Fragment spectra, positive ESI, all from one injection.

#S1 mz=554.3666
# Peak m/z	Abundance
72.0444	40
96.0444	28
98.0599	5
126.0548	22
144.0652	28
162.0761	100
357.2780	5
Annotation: Ion C30H52NO8+, likely [M+H]+ of C30H51NO8; structure open. Class: Steroids and steroid derivatives. Confidence 0.91. Retention 4.3 min.
Peak assignments: m/z 72.0444 C3H6NO+; m/z 96.0444 C5H6NO+; m/z 98.0599 C5H8NO+; m/z 126.0548 C6H8NO2+; m/z 144.0652 C6H10NO3+; m/z 162.0761 C6H12NO4+; m/z 357.2780 C24H37O2+

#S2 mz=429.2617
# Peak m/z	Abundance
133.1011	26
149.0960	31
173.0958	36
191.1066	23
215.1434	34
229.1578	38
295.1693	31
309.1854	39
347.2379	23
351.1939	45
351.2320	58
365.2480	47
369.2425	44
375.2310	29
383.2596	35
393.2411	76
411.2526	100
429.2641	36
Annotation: Composition C26H37O5+; not identified further. Confidence 0.99. Retention 4.3 min.
Peak assignments: m/z 133.1011 C10H13+; m/z 149.0960 C10H13O+; m/z 173.0958 C12H13O+; m/z 191.1066 C12H15O2+; m/z 215.1434 C15H19O+; m/z 229.1578 C16H21O+; m/z 295.1693 C20H23O2+; m/z 309.1854 C21H25O2+; m/z 347.2379 C25H31O+ loss of CH6O4; m/z 351.2320 C24H31O2+ loss of C2H6O3; m/z 365.2480 C25H33O2+ loss of CH2O2 + H2O; m/z 369.2425 C24H33O3+ loss of C2H4O2; m/z 375.2310 C26H31O2+ loss of 3 H2O; m/z 393.2411 C26H33O3+ loss of 2 H2O; m/z 411.2526 C26H35O4+ loss of H2O; m/z 429.2641 C26H37O5+ precursor

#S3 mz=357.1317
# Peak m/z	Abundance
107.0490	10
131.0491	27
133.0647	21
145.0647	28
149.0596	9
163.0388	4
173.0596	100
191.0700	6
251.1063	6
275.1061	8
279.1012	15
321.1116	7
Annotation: Composition C20H21O6+; not identified further. Confidence 1.00. Retention 4.4 min.
Peak assignments: m/z 107.0490 C7H7O+; m/z 131.0491 C9H7O+; m/z 133.0647 C9H9O+; m/z 145.0647 C10H9O+; m/z 149.0596 C9H9O2+; m/z 163.0388 C9H7O3+; m/z 173.0596 C11H9O2+; m/z 191.0700 C11H11O3+; m/z 251.1063 C17H15O2+; m/z 275.1061 C19H15O2+ loss of CH6O4; m/z 279.1012 C18H15O3+ loss of C2H6O3; m/z 321.1116 C20H17O4+ loss of 2 H2O

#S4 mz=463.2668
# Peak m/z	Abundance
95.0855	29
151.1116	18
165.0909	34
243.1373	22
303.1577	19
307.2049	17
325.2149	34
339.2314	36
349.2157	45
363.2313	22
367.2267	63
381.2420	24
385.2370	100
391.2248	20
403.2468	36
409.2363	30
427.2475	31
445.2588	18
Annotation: Composition C26H39O7+; not identified further. Confidence 0.96. Retention 4.4 min.
Peak assignments: m/z 95.0855 C7H11+; m/z 151.1116 C10H15O+; m/z 165.0909 C10H13O2+; m/z 243.1373 C16H19O2+; m/z 325.2149 C22H29O2+; m/z 339.2314 C23H31O2+; m/z 349.2157 C24H29O2+; m/z 363.2313 C25H31O2+; m/z 367.2267 C24H31O3+ loss of C2H8O4; m/z 381.2420 C25H33O3+ loss of CH6O4; m/z 385.2370 C24H33O4+ loss of C2H6O3; m/z 403.2468 C24H35O5+ loss of C2H4O2; m/z 409.2363 C26H33O4+ loss of 3 H2O; m/z 427.2475 C26H35O5+ loss of 2 H2O; m/z 445.2588 C26H37O6+ loss of H2O

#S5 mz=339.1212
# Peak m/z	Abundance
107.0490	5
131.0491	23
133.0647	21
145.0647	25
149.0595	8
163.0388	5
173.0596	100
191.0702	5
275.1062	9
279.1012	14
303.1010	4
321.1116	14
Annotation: Composition C20H19O5+; not identified further. Confidence 1.00. Retention 4.4 min.
Peak assignments: m/z 107.0490 C7H7O+; m/z 131.0491 C9H7O+; m/z 133.0647 C9H9O+; m/z 145.0647 C10H9O+; m/z 149.0595 C9H9O2+; m/z 163.0388 C9H7O3+; m/z 173.0596 C11H9O2+; m/z 191.0702 C11H11O3+; m/z 275.1062 C19H15O2+ loss of CH2O2 + H2O; m/z 279.1012 C18H15O3+ loss of C2H4O2; m/z 303.1010 C20H15O3+ loss of 2 H2O; m/z 321.1116 C20H17O4+ loss of H2O

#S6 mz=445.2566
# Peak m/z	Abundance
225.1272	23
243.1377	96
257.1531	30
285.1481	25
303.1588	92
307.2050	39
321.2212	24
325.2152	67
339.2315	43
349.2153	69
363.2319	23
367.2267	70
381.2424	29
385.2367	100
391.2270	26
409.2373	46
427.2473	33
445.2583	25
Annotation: Composition C26H37O6+; not identified further. Confidence 1.00. May be an in-source fragment of S4. Retention 4.4 min.
Peak assignments: m/z 225.1272 C16H17O+; m/z 243.1377 C16H19O2+; m/z 257.1531 C17H21O2+; m/z 285.1481 C18H21O3+; m/z 303.1588 C18H23O4+; m/z 307.2050 C22H27O+; m/z 321.2212 C23H29O+; m/z 325.2152 C22H29O2+; m/z 339.2315 C23H31O2+; m/z 349.2153 C24H29O2+ loss of C2H8O4; m/z 363.2319 C25H31O2+ loss of CH6O4; m/z 367.2267 C24H31O3+ loss of C2H6O3; m/z 381.2424 C25H33O3+ loss of CH2O2 + H2O; m/z 385.2367 C24H33O4+ loss of C2H4O2; m/z 391.2270 C26H31O3+ loss of 3 H2O; m/z 409.2373 C26H33O4+ loss of 2 H2O; m/z 427.2473 C26H35O5+ loss of H2O; m/z 445.2583 C26H37O6+ precursor

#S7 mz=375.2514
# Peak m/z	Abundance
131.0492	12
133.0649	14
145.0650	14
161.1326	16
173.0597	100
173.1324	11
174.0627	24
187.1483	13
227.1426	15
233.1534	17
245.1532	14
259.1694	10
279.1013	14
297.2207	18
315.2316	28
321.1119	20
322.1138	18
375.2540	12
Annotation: Composition C23H35O4+; not identified further. Confidence 1.00. Retention 4.4 min.
Peak assignments: m/z 131.0492 C9H7O+; m/z 133.0649 C9H9O+; m/z 145.0650 C10H9O+; m/z 161.1326 C12H17+; m/z 173.0597 C11H9O2+; m/z 173.1324 C13H17+; m/z 187.1483 C14H19+; m/z 227.1426 C16H19O+; m/z 233.1534 C15H21O2+; m/z 245.1532 C16H21O2+; m/z 259.1694 C17H23O2+; m/z 297.2207 C21H29O+ loss of C2H6O3; m/z 315.2316 C21H31O2+ loss of C2H4O2; m/z 375.2540 C23H35O4+ precursor

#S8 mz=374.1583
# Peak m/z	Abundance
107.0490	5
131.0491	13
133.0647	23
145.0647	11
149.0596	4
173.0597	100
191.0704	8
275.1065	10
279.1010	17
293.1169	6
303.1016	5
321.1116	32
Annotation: Composition C20H24NO6+; not identified further. Confidence 1.00. Retention 4.4 min.
Peak assignments: m/z 107.0490 C7H7O+; m/z 131.0491 C9H7O+; m/z 133.0647 C9H9O+; m/z 145.0647 C10H9O+; m/z 149.0596 C9H9O2+; m/z 173.0597 C11H9O2+; m/z 191.0704 C11H11O3+; m/z 275.1065 C19H15O2+ loss of CH9NO4; m/z 279.1010 C18H15O3+ loss of C2H9NO3; m/z 293.1169 C19H17O3+ loss of CH7NO3; m/z 303.1016 C20H15O3+ loss of H9NO3; m/z 321.1116 C20H17O4+ loss of 2 H2O + NH3

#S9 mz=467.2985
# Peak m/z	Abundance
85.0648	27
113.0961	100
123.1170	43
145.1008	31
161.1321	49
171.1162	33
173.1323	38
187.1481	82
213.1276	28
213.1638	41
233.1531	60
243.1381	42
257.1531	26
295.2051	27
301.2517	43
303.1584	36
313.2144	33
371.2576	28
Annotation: Composition C26H43O7+; not identified further. Confidence 0.92. Retention 4.4 min.
Peak assignments: m/z 85.0648 C5H9O+; m/z 113.0961 C7H13O+; m/z 123.1170 C9H15+; m/z 145.1008 C11H13+; m/z 161.1321 C12H17+; m/z 171.1162 C13H15+; m/z 173.1323 C13H17+; m/z 187.1481 C14H19+; m/z 213.1276 C15H17O+; m/z 213.1638 C16H21+; m/z 233.1531 C15H21O2+; m/z 243.1381 C16H19O2+; m/z 301.2517 C21H33O+; m/z 371.2576 C24H35O3+ loss of C2H8O4

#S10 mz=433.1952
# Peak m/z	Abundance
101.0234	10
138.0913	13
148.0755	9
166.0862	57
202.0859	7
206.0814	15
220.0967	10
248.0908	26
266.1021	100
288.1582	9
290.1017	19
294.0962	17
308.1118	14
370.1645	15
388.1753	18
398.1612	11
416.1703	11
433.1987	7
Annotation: Composition C22H29N2O7+; not identified further. Confidence 0.99. Retention 4.5 min.
Peak assignments: m/z 101.0234 C4H5O3+; m/z 138.0913 C8H12NO+; m/z 148.0755 C9H10NO+; m/z 166.0862 C9H12NO2+; m/z 202.0859 C12H12NO2+; m/z 206.0814 C11H12NO3+; m/z 220.0967 C12H14NO3+; m/z 248.0908 C13H14NO4+; m/z 266.1021 C13H16NO5+; m/z 288.1582 C17H22NO3+; m/z 290.1017 C15H16NO5+; m/z 294.0962 C14H16NO6+; m/z 308.1118 C15H18NO6+; m/z 370.1645 C21H24NO5+ loss of CH5NO2; m/z 388.1753 C21H26NO6+ loss of CH3NO; m/z 416.1703 C22H26NO7+ loss of NH3; m/z 433.1987 C22H29N2O7+ precursor

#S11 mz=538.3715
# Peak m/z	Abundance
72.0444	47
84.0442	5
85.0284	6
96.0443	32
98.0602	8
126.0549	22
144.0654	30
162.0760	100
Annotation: Ion formula probably C30H52NO7+. Class: Steroids and steroid derivatives. Confidence 0.62. Retention 4.6 min.
Peak assignments: m/z 72.0444 C3H6NO+; m/z 84.0442 C4H6NO+; m/z 85.0284 C4H5O2+; m/z 96.0443 C5H6NO+; m/z 98.0602 C5H8NO+; m/z 126.0549 C6H8NO2+; m/z 144.0654 C6H10NO3+; m/z 162.0760 C6H12NO4+

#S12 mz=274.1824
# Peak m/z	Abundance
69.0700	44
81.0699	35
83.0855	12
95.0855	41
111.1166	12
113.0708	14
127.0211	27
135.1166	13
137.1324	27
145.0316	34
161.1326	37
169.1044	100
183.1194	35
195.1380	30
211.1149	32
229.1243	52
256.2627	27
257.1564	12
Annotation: Composition C14H28NO2S+; not identified further. Confidence 0.93. Retention 4.8 min.
Peak assignments: m/z 69.0700 C5H9+; m/z 81.0699 C6H9+; m/z 83.0855 C6H11+; m/z 95.0855 C7H11+; m/z 111.1166 C8H15+; m/z 127.0211 C6H7OS+; m/z 135.1166 C10H15+; m/z 137.1324 C10H17+; m/z 145.0316 C6H9O2S+; m/z 161.1326 C12H17+; m/z 169.1044 C10H17S+; m/z 183.1194 C11H19S+ loss of C3H9NO2; m/z 195.1380 C12H19O2+ loss of C2H9NS; m/z 211.1149 C12H19OS+ loss of C2H9NO; m/z 257.1564 C14H25O2S+ loss of NH3

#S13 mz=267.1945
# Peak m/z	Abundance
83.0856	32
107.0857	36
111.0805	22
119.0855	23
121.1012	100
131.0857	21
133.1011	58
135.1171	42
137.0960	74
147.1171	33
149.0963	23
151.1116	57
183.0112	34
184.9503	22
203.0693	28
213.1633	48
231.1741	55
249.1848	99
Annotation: Composition C16H27O3+; not identified further. Confidence 1.00. Retention 5.0 min.
Peak assignments: m/z 83.0856 C6H11+; m/z 107.0857 C8H11+; m/z 111.0805 C7H11O+; m/z 119.0855 C9H11+; m/z 121.1012 C9H13+; m/z 131.0857 C10H11+; m/z 133.1011 C10H13+; m/z 135.1171 C10H15+; m/z 137.0960 C9H13O+; m/z 147.1171 C11H15+; m/z 149.0963 C10H13O+; m/z 151.1116 C10H15O+; m/z 213.1633 C16H21+ loss of 3 H2O; m/z 231.1741 C16H23O+ loss of 2 H2O; m/z 249.1848 C16H25O2+ loss of H2O

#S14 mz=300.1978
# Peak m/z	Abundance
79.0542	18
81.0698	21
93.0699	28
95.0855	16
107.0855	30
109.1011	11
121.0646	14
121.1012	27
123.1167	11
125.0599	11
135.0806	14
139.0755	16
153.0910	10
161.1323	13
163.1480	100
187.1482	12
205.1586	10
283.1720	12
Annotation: Composition C16H30NO2S+; not identified further. Confidence 0.93. Retention 5.1 min.
Peak assignments: m/z 79.0542 C6H7+; m/z 81.0698 C6H9+; m/z 93.0699 C7H9+; m/z 95.0855 C7H11+; m/z 107.0855 C8H11+; m/z 109.1011 C8H13+; m/z 121.0646 C8H9O+; m/z 121.1012 C9H13+; m/z 123.1167 C9H15+; m/z 125.0599 C7H9O2+; m/z 135.0806 C9H11O+; m/z 139.0755 C8H11O2+; m/z 153.0910 C9H13O2+; m/z 161.1323 C12H17+; m/z 163.1480 C12H19+; m/z 187.1482 C14H19+; m/z 205.1586 C14H21O+ loss of C2H9NOS; m/z 283.1720 C16H27O2S+ loss of NH3

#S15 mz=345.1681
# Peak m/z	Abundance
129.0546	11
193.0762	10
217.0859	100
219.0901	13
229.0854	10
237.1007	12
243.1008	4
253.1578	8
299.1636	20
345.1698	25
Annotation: Ion C20H25O5+, likely [M+H]+ of C20H24O5; structure open. Class: Prenol lipids. Confidence 0.95. Retention 5.2 min.
Peak assignments: m/z 129.0546 C6H9O3+; m/z 217.0859 C13H13O3+; m/z 229.0854 C14H13O3+; m/z 243.1008 C15H15O3+; m/z 253.1578 C18H21O+ loss of C2H4O4; m/z 299.1636 C19H23O3+ loss of CH2O2; m/z 345.1698 C20H25O5+ precursor
Candidates for C20H24O5 [M+H]+, with the chance of each: 19% CC(C(=O)O)c1ccc2c(c1)C(=O)CC1C(C)(C(=O)O)CCCC21C (in silico); 5% CC1(C(=O)O)CCCC2(C)C3=C(CCC12)C(=O)C1=C(CC3)C(=O)OC1; 76% something else

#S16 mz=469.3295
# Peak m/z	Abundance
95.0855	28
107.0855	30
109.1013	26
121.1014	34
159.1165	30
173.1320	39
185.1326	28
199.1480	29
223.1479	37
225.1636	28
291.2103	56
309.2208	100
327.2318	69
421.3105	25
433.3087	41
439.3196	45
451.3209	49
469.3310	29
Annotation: Composition C30H45O4+; not identified further. Confidence 1.00. Retention 5.6 min.
Peak assignments: m/z 95.0855 C7H11+; m/z 107.0855 C8H11+; m/z 109.1013 C8H13+; m/z 121.1014 C9H13+; m/z 159.1165 C12H15+; m/z 173.1320 C13H17+; m/z 185.1326 C14H17+; m/z 199.1480 C15H19+; m/z 223.1479 C17H19+; m/z 225.1636 C17H21+; m/z 291.2103 C22H27+; m/z 309.2208 C22H29O+; m/z 327.2318 C22H31O2+; m/z 421.3105 C29H41O2+ loss of CH4O2; m/z 433.3087 C30H41O2+ loss of 2 H2O; m/z 439.3196 C29H43O3+ loss of CH2O; m/z 451.3209 C30H43O3+ loss of H2O; m/z 469.3310 C30H45O4+ precursor

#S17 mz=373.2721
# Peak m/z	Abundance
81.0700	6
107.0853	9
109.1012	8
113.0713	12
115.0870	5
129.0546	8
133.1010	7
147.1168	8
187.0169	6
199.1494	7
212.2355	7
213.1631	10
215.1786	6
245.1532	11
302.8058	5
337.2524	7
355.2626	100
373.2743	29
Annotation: Composition C24H37O3+; not identified further. Confidence 1.00. Retention 5.7 min.
Peak assignments: m/z 81.0700 C6H9+; m/z 107.0853 C8H11+; m/z 109.1012 C8H13+; m/z 129.0546 C6H9O3+; m/z 133.1010 C10H13+; m/z 147.1168 C11H15+; m/z 213.1631 C16H21+; m/z 215.1786 C16H23+; m/z 245.1532 C16H21O2+; m/z 337.2524 C24H33O+ loss of 2 H2O; m/z 355.2626 C24H35O2+ loss of H2O; m/z 373.2743 C24H37O3+ precursor

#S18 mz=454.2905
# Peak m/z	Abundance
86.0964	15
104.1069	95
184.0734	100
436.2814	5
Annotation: Fragments are those of a lysophosphatidylcholine. Mass fits LPC 13:0, C21H44NO7P, as [M+H]+. Retention 5.8 min.
Peak assignments: m/z 86.0964 C5H12N+; m/z 104.1069 C5H14NO+; m/z 184.0734 C5H15NO4P+; m/z 436.2814 C21H43NO6P+ loss of H2O

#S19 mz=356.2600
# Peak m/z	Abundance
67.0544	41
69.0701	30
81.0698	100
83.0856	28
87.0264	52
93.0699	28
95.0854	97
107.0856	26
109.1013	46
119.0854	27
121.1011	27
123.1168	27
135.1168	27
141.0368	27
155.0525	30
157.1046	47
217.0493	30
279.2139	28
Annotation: Level 4: C20H37NO2S | [M+H]+. Retention 6.1 min.
Peak assignments: m/z 67.0544 C5H7+; m/z 69.0701 C5H9+; m/z 81.0698 C6H9+; m/z 83.0856 C6H11+; m/z 87.0264 C4H7S+; m/z 93.0699 C7H9+; m/z 95.0854 C7H11+; m/z 107.0856 C8H11+; m/z 109.1013 C8H13+; m/z 119.0854 C9H11+; m/z 121.1011 C9H13+; m/z 123.1168 C9H15+; m/z 135.1168 C10H15+; m/z 141.0368 C7H9OS+; m/z 155.0525 C8H11OS+; m/z 157.1046 C9H17S+; m/z 279.2139 C18H31S+ loss of C2H7NO2

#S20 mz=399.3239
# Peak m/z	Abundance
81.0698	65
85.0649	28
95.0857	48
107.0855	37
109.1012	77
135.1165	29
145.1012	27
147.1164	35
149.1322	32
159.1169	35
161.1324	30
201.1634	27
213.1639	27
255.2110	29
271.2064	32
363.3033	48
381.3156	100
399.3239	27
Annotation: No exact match. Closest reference: 22R-hydroxycholesterol (LMST01010086), CC(C)CCC(O)C(C)C1CCC2C3CC=C4CC(O)CCC4(C)C3CCC12C ([M+H-H2O]+ 385.3465), shifted by +13.9793 (+O -H2). 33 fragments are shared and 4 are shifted. That gives C27H43O2+. Most simply CH2 oxidized to a carbonyl, position undetermined. The formula is firmer than the structure. Retention 6.1 min.
Peak assignments: m/z 81.0698 C6H9+; m/z 85.0649 C5H9O+; m/z 95.0857 C7H11+; m/z 107.0855 C8H11+; m/z 109.1012 C8H13+; m/z 135.1165 C10H15+; m/z 145.1012 C11H13+; m/z 147.1164 C11H15+; m/z 149.1322 C11H17+; m/z 159.1169 C12H15+; m/z 161.1324 C12H17+; m/z 201.1634 C15H21+; m/z 213.1639 C16H21+; m/z 255.2110 C19H27+; m/z 271.2064 C19H27O+; m/z 381.3156 C27H41O+ loss of H2O; m/z 399.3239 C27H43O2+ precursor

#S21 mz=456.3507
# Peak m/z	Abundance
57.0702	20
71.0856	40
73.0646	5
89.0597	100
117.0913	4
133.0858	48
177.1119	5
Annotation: Ion C22H50NO8+, likely [M+NH4]+ of C22H46O8; structure open. Class: Organooxygen compounds. Confidence 0.98. Retention 6.4 min.
Peak assignments: m/z 57.0702 C4H9+; m/z 71.0856 C5H11+; m/z 73.0646 C4H9O+; m/z 89.0597 C4H9O2+; m/z 117.0913 C6H13O2+; m/z 133.0858 C6H13O3+; m/z 177.1119 C8H17O4+
Candidates for C22H46O8 [M+NH4]+, with the chance of each: 47% CCCCCCCCOCCOCCOCCOCCOCCOCCOCCO; 9% CCCCC(CC)COCCOCCOCCOCCOCCOCCOCCO; 44% something else

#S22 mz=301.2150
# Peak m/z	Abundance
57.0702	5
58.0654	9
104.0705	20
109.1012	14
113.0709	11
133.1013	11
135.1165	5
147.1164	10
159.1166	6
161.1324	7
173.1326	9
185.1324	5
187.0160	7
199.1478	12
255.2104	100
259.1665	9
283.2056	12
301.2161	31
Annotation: Composition C20H29O2+; not identified further. Confidence 0.99. Retention 6.4 min.
Peak assignments: m/z 57.0702 C4H9+; m/z 109.1012 C8H13+; m/z 133.1013 C10H13+; m/z 135.1165 C10H15+; m/z 147.1164 C11H15+; m/z 159.1166 C12H15+; m/z 161.1324 C12H17+; m/z 173.1326 C13H17+; m/z 185.1324 C14H17+; m/z 199.1478 C15H19+; m/z 255.2104 C19H27+ loss of CH2O2; m/z 283.2056 C20H27O+ loss of H2O; m/z 301.2161 C20H29O2+ precursor

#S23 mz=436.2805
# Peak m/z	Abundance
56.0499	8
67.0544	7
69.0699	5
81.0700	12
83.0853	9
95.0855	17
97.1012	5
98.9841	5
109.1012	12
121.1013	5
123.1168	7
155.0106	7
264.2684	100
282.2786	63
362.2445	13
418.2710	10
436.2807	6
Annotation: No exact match. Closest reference: LPE O-18:2 ([M+H]+ 464.3136), shifted by -28.0313 (-C2H4). 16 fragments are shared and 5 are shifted. Formula C21H42NO6P, [M+H]+. Suggests C2H4 fewer (chain two carbons shorter). Retention 6.7 min.
Peak assignments: m/z 56.0499 C3H6N+; m/z 67.0544 C5H7+; m/z 69.0699 C5H9+; m/z 81.0700 C6H9+; m/z 83.0853 C6H11+; m/z 95.0855 C7H11+; m/z 97.1012 C7H13+; m/z 98.9841 H4O4P+; m/z 109.1012 C8H13+; m/z 121.1013 C9H13+; m/z 123.1168 C9H15+; m/z 155.0106 C3H8O5P+; m/z 264.2684 C18H34N+; m/z 282.2786 C18H36NO+; m/z 362.2445 C18H37NO4P+ loss of C3H6O2; m/z 436.2807 C21H43NO6P+ precursor

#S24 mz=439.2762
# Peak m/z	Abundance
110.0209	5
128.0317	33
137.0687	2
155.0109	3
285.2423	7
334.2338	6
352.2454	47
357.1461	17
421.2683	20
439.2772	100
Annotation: Ion C21H40N2NaO6+, likely [M+Na]+ of C21H40N2O6; structure open. Class: Carboxylic acids and derivatives. Confidence 0.96. Retention 6.8 min.
Peak assignments: m/z 110.0209 C3H5NNaO2+; m/z 128.0317 C3H7NNaO3+; m/z 137.0687 C5H10N2NaO+; m/z 285.2423 C17H33O3+; m/z 352.2454 C18H35NNaO4+ loss of C3H5NO2; m/z 421.2683 C21H38N2NaO5+ loss of H2O; m/z 439.2772 C21H40N2NaO6+ precursor
Candidates for C21H40N2O6 [M+Na]+, with the chance of each: 7% CCCCCCCCCCCCCC(O)CC(=O)NCC(=O)NC(CO)C(=O)O (in silico); 5% CC(C)CCCCCCCCCCC(O)CC(=O)NCC(=O)NC(CO)C(=O)O (in silico); 88% something else

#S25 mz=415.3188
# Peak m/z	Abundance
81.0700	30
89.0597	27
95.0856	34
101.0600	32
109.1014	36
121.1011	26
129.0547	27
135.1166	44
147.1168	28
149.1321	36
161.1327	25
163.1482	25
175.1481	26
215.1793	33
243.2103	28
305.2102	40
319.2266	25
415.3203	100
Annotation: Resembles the [M+H-2H2O]+ spectrum of ChenoDeoxyCholic acid (CC(CCC(=O)O)C1CCC2C3C(O)CC4CC(O)CCC4(C)C3CCC12C, m/z 357.2788); the precursor differs by +C3H6O. 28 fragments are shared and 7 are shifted. That gives C27H43O3+. The link is tentative. Retention 7.1 min.
Peak assignments: m/z 81.0700 C6H9+; m/z 95.0856 C7H11+; m/z 101.0600 C5H9O2+; m/z 109.1014 C8H13+; m/z 121.1011 C9H13+; m/z 135.1166 C10H15+; m/z 147.1168 C11H15+; m/z 149.1321 C11H17+; m/z 161.1327 C12H17+; m/z 163.1482 C12H19+; m/z 175.1481 C13H19+; m/z 215.1793 C16H23+; m/z 243.2103 C18H27+; m/z 305.2102 C19H29O3+; m/z 319.2266 C20H31O3+ loss of C7H12; m/z 415.3203 C27H43O3+ precursor

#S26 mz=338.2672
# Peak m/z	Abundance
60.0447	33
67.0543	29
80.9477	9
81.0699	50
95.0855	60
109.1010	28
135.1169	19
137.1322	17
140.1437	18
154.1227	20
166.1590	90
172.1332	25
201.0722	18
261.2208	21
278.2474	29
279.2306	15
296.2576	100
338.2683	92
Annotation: Composition C20H36NO3+; not identified further. Confidence 1.00. Retention 7.6 min.
Peak assignments: m/z 60.0447 C2H6NO+; m/z 67.0543 C5H7+; m/z 81.0699 C6H9+; m/z 95.0855 C7H11+; m/z 109.1010 C8H13+; m/z 135.1169 C10H15+; m/z 137.1322 C10H17+; m/z 140.1437 C9H18N+; m/z 154.1227 C9H16NO+; m/z 166.1590 C11H20N+; m/z 172.1332 C9H18NO2+; m/z 261.2208 C18H29O+ loss of C2H7NO2; m/z 278.2474 C18H32NO+ loss of C2H4O2; m/z 296.2576 C18H34NO2+ loss of C2H2O; m/z 338.2683 C20H36NO3+ precursor

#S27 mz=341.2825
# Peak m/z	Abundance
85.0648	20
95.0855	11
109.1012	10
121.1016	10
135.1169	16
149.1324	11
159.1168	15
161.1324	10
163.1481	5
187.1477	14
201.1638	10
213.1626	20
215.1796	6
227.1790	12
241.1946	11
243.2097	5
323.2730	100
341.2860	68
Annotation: Level 2: Lithocholic acid | C24H40O3 | [M+H-2H2O]+ | CC(CCC(=O)O)C1CCC2C3CCC4CC(O)CCC4(C)C3CCC12C. Retention 7.7 min.
Peak assignments: m/z 85.0648 C5H9O+; m/z 95.0855 C7H11+; m/z 109.1012 C8H13+; m/z 121.1016 C9H13+; m/z 135.1169 C10H15+; m/z 149.1324 C11H17+; m/z 159.1168 C12H15+; m/z 161.1324 C12H17+; m/z 163.1481 C12H19+; m/z 187.1477 C14H19+; m/z 201.1638 C15H21+; m/z 215.1796 C16H23+; m/z 227.1790 C17H23+; m/z 241.1946 C18H25+; m/z 243.2097 C18H27+ loss of C6H10O; m/z 323.2730 C24H35+ loss of H2O; m/z 341.2860 C24H37O+ precursor

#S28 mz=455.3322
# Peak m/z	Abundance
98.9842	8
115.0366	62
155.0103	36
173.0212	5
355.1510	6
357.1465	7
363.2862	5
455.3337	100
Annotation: Ion C24H48NaO6+, likely [M+Na]+ of C24H48O6; structure open. Class: Fatty Acyls. Confidence 0.95. Retention 8.0 min.
Peak assignments: m/z 115.0366 C3H8NaO3+; m/z 363.2862 C21H40NaO3+ loss of C3H8O3; m/z 455.3337 C24H48NaO6+ precursor

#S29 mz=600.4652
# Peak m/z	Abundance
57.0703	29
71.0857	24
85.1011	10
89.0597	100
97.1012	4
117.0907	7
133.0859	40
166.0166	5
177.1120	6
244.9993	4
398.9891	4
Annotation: [M+NH4]+, C30H62O10, CCCCCCCCCCCCOCCOCCOCCOCCOCCOCCOCCOCCOCCO, Polidocanol [level 2] Chain, branch and double-bond positions are not determined. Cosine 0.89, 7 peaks. Retention 8.1 min.
Peak assignments: m/z 57.0703 C4H9+; m/z 71.0857 C5H11+; m/z 85.1011 C6H13+; m/z 89.0597 C4H9O2+; m/z 117.0907 C6H13O2+; m/z 133.0859 C6H13O3+; m/z 177.1120 C8H17O4+

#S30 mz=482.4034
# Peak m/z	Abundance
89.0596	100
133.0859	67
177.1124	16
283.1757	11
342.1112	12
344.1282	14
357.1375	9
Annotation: Ion C25H56NO7+, likely [M+NH4]+ of C25H52O7; structure open. Class: Organooxygen compounds. Confidence 0.90. Retention 8.4 min.
Peak assignments: m/z 283.1757 C12H27O7+
Candidates for C25H52O7 [M+NH4]+, with the chance of each: 28% CCCCCCCCCCCCCOCCOCCOCCOCCOCCOCCO; 6% CCCCCCCCCCCC(C)OCCOCCOCCOCCOCCOCCO (in silico); 66% something else

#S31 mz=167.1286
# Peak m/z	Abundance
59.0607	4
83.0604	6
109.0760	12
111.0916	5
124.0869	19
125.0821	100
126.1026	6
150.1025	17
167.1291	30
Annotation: Ion C8H15N4+, likely [M+H]+ of C8H14N4; structure open. Confidence 0.88. Retention 8.6 min.
Peak assignments: m/z 59.0607 C2H7N2+; m/z 83.0604 C4H7N2+ loss of C4H8N2; m/z 109.0760 C6H9N2+ loss of C2H6N2; m/z 111.0916 C6H11N2+ loss of C2H4N2; m/z 124.0869 C6H10N3+ loss of C2H5N; m/z 125.0821 C5H9N4+ loss of C3H6; m/z 126.1026 C6H12N3+ loss of C2H3N; m/z 150.1025 C8H12N3+ loss of NH3; m/z 167.1291 C8H15N4+ precursor

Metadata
Species: Mandrillus sphinx
Acquired on: Q Exactive
Run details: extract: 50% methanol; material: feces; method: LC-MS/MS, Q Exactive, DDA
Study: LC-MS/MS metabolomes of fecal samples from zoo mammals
